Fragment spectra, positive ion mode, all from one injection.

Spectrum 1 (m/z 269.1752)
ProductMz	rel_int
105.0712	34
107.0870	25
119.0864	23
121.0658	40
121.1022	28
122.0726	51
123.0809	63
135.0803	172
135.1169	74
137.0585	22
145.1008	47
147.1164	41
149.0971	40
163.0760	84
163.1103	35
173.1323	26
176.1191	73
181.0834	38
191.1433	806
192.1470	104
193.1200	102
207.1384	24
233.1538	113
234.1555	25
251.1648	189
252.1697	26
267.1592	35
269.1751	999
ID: C15H25O4+; most likely C15H24O4 as [M+H]+. No structure assigned. RT = 3.0 min.
Peaks: m/z 123.0809 C8H11O+ | m/z 135.1169 C10H15+ | m/z 147.1164 C11H15+ | m/z 149.0971 C10H13O+ | m/z 191.1433 C13H19O+ (C2H6O3 lost) | m/z 233.1538 C15H21O2+ (2 H2O lost) | m/z 251.1648 C15H23O3+ (H2O lost) | m/z 269.1751 C15H25O4+ (precursor)

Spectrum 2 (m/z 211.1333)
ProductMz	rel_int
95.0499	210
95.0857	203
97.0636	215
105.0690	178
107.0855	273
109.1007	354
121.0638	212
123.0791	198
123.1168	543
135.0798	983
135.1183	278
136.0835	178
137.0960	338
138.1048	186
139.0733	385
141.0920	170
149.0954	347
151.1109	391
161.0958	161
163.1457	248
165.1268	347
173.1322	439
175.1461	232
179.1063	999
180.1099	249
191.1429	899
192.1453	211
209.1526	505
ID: Composition C12H19O3+; not identified further. RT = 3.0 min.
Peaks: m/z 95.0499 C6H7O+ | m/z 95.0857 C7H11+ | m/z 105.0690 C8H9+ | m/z 107.0855 C8H11+ | m/z 109.1007 C8H13+ | m/z 121.0638 C8H9O+ (C4H10O2 lost) | m/z 123.1168 C9H15+ (C3H4O3 lost) | m/z 137.0960 C9H13O+ (C3H6O2 lost) | m/z 141.0920 C8H13O2+ (C4H6O lost) | m/z 149.0954 C10H13O+ (C2H6O2 lost) | m/z 151.1109 C10H15O+ (C2H4O2 lost) | m/z 161.0958 C11H13O+ (CH6O2 lost) | m/z 165.1268 C11H17O+ (CH2O2 lost) | m/z 179.1063 C11H15O2+ (CH4O lost)

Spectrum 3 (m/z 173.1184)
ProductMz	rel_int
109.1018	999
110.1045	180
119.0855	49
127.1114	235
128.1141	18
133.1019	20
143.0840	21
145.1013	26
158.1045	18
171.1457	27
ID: C9H17O3+; most likely C9H16O3 as [M+H]+. No structure assigned. RT = 2.9 min.
Peaks: m/z 109.1018 C8H13+ (CH2O2 + H2O lost) | m/z 119.0855 C9H11+ (3 H2O lost) | m/z 127.1114 C8H15O+ (CH2O2 lost)

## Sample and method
Source: Cyanobacteria
Acquired on: maXis
Project: Cyanobacteria Plate 32 33 34
Keywords: cyanobacterial extracts
